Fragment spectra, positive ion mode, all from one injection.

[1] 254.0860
45.034|8 = C2H5O+,55.054|5 = C4H7+ (C4H9NO8 lost),61.028|22 = C2H5O2+ (C6H11NO6 lost),72.082|5,75.045|5,76.049|6,87.044|6 = C4H7O2+ (C4H9NO6 lost),87.058|5,89.024|20 = C3H5O3+ (C5H11NO5 lost),97.073|6,101.060|4 = C5H9O2+ (C3H7NO6 lost),103.039|24 = C4H7O3+ (C4H9NO5 lost),121.049|10 = C4H9O4+ (C4H7NO4 lost),131.033|11 = C5H7O4+ (C3H9NO4 lost),156.017|7,159.029|100 = C6H7O5+ (C2H9NO3 lost),159.086|6,160.054|6,187.020|7,205.845|5,219.050|73 = C8H11O7+ (H2O + NH3 lost),220.055|7,221.051|5
Annotation: Ion C8H16NO8+, likely [M+NH4]+ of C8H12O8; structure open. Confidence 0.94. Elutes at 210 s.
Chance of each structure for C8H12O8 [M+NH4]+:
COC(=O)C(O)C(O)(C(=O)OC)C(=O)OC (in silico), p=13%
COC(=O)C(O)C(O)(CC(=O)O)C(=O)OC, p=9%
other, p=78%

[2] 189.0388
45.033|60 = C2H5O+ (C5H4O5 lost),49.029|10 = CH5O2+ (C6H4O4 lost),55.018|73 = C3H3O+ (C4H6O5 lost),57.034|100 = C3H5O+ (C4H4O5 lost),58.037|5,59.013|7 = C2H3O2+ (C5H6O4 lost),59.049|7 = C3H7O+ (C4H2O5 lost),71.014|13,71.051|5,73.028|22 = C3H5O2+ (C4H4O4 lost),82.031|6,83.012|20 = C4H3O2+ (C3H6O4 lost),87.043|18 = C4H7O2+ (C3H2O4 lost),99.007|5 = C4H3O3+ (C3H6O3 lost),99.019|6,99.979|8,101.023|56 = C4H5O3+ (C3H4O3 lost),102.026|6,104.023|5,107.047|6,110.024|12,111.043|5 = C6H7O2+ (CH2O4 lost),115.038|23 = C5H7O3+ (C2H2O3 lost),125.033|5,127.004|7,129.017|14 = C5H5O4+ (C2H4O2 lost),131.038|5,134.042|6,143.034|8 = C6H7O4+ (CH2O2 lost),145.013|12 = C5H5O5+ (C2H4O lost),146.012|4,156.969|4,157.013|34 = C6H5O5+ (CH4O lost),175.011|5,180.978|5
Annotation: Composition C7H9O6+; not identified further. Confidence 1.00. Elutes at 110 s.

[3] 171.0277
51.022|19 = C4H3+ (C3H4O5 lost),53.038|18 = C4H5+ (C3H2O5 lost),54.041|7,55.017|6 = C3H3O+ (C4H4O4 lost),67.937|5,72.081|4,79.017|13 = C5H3O+ (C2H4O4 lost),81.033|100 = C5H5O+ (C2H2O4 lost),81.067|4,97.027|10,107.013|53,108.016|7,109.028|97 = C6H5O2+ (CH2O3 lost),110.034|6,125.023|50 = C6H5O3+ (CH2O2 lost),126.028|5,127.039|38 = C6H7O3+ (CO2 lost),135.007|6,137.033|10,153.020|60,154.022|10,171.029|7 = C7H7O5+ (precursor)
Annotation: Gallic acid, O=C(O)c1cc(O)c(O)c(O)c1; C7H6O5, [M+H]+. No standard was run. Class: Benzene and substituted derivatives. Confidence 0.96. Elutes at 140 s.
Chance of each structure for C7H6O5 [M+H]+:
Gallic acid, O=C(O)c1cc(O)c(O)c(O)c1, p=96%
other, p=4%

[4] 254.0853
45.033|12 = C2H5O+,59.012|9 = C2H3O2+ (C6H13NO6 lost),59.051|5,71.013|38 = C3H3O2+ (C5H13NO6 lost),75.044|13 = C3H7O2+ (C5H9NO6 lost),85.028|8 = C4H5O2+ (C4H11NO6 lost),103.039|23 = C4H7O3+ (C4H9NO5 lost),129.019|7,131.034|40 = C5H7O4+ (C3H9NO4 lost),132.038|5,133.052|6,141.017|10 = C6H5O4+ (C2H11NO4 lost),143.034|4 = C6H7O4+ (C2H9NO4 lost),145.049|12 = C6H9O4+ (C2H7NO4 lost),157.051|11,159.028|100 = C6H7O5+ (C2H9NO3 lost),160.032|12,173.044|14 = C7H9O5+ (CH7NO3 lost),177.040|4,191.053|14,219.049|13 = C8H11O7+ (H2O + NH3 lost)
Annotation: Ion C8H16NO8+, likely [M+NH4]+ of C8H12O8; structure open. Confidence 0.97. Elutes at 135 s.
Chance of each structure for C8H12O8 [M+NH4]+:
COC(=O)C(O)C(O)(CC(=O)O)C(=O)OC, p=11%
COC(=O)C1OC(O)C(O)OC1C(=O)OC (in silico), p=4%
other, p=85%

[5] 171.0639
53.038|13 = C4H5+ (C4H6O4 lost),55.019|8,55.055|5 = C4H7+ (C4H4O4 lost),65.039|24 = C5H5+ (C3H6O4 lost),67.054|5 = C5H7+ (C3H4O4 lost),68.059|4,68.997|10 = C3HO2+ (C5H10O2 lost),69.035|5,69.999|4,77.037|5,79.016|6,81.033|14 = C5H5O+ (C3H6O3 lost),82.034|4,83.050|13,85.027|4 = C4H5O2+ (C4H6O2 lost),93.033|26 = C6H5O+ (C2H6O3 lost),94.039|6,97.027|6,97.048|4,109.027|11 = C6H5O2+ (C2H6O2 lost),111.044|100 = C6H7O2+ (C2H4O2 lost),112.049|10,113.033|4,113.052|5,121.040|29,125.024|5,125.960|5,127.038|10 = C6H7O3+ (C2H4O lost),128.044|4,130.968|4,139.003|4,139.039|67 = C7H7O3+ (CH4O lost),140.041|12,155.037|4,155.051|8
Annotation: Composition C8H11O4+; not identified further. Class: Phenols. May be an in-source fragment. Confidence 1.00. Elutes at 203 s.

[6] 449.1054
97.100|11,132.064|11,139.037|8,149.962|9,163.043|7,177.009|8,213.049|8,219.042|8,230.929|7,231.069|7,270.044|5,287.054|100 = C15H11O6+ (C6H10O5 lost),288.062|36 = C15H12O6+•,370.037|5,449.111|7 = C21H21O11+ (precursor)
Annotation: Composition C21H21O11+; not identified further. Class: Flavonoids. Confidence 1.00. Elutes at 248 s.

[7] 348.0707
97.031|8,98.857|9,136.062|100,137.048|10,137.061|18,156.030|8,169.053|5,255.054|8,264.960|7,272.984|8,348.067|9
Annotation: Unknown. Elutes at 127 s.

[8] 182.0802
63.083|6,65.037|11,71.049|5,77.038|13 = C6H5+ (C3H7NO3 lost),78.046|5,87.023|6,91.055|40 = C7H7+ (C2H5NO3 lost),92.060|4,94.043|5,95.049|19 = C6H7O+ (C3H5NO2 lost),96.055|5,105.045|12,107.049|15 = C7H7O+ (C2H5NO2 lost),108.082|5,109.062|6,110.084|5,117.056|4,119.049|9 = C8H7O+ (CH5NO2 lost),120.051|8,123.044|38 = C7H7O2+ (C2H5NO lost),130.022|6,136.076|100 = C8H10NO+ (CH2O2 lost),137.080|7,140.036|12,147.025|4,147.044|15 = C9H7O2+ (H2O + NH3 lost),154.072|6,182.083|6
Annotation: [M+H]+ of C9H11NO3. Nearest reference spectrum Tyrosine, NC(Cc1ccc(O)cc1)C(=O)O; the fit is partial, so an isomer is as likely. Alternative with the same formula: 3-Hydroxyphenylalanine (NC(Cc1cccc(O)c1)C(=O)O). (Carboxylic acids and derivatives). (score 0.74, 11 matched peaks). Elutes at 133 s.

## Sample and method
Organism or sample type: Nepenthes x ventrata
Acquired on: Bruker Daltonics maXis series
Study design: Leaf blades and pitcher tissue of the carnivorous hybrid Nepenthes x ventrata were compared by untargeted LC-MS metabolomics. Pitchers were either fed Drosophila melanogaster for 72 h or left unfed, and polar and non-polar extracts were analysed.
Method: concentrated injection, positive mode
Treatment: fed Drosophila melanogaster
Time: 72 h
Material: leaf blade
Extract: polar (methanol buffer)
Study: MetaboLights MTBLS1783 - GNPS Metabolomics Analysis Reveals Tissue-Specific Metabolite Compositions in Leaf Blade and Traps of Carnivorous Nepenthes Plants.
Tags: GNPS Metabolomics MetaboLights
Repository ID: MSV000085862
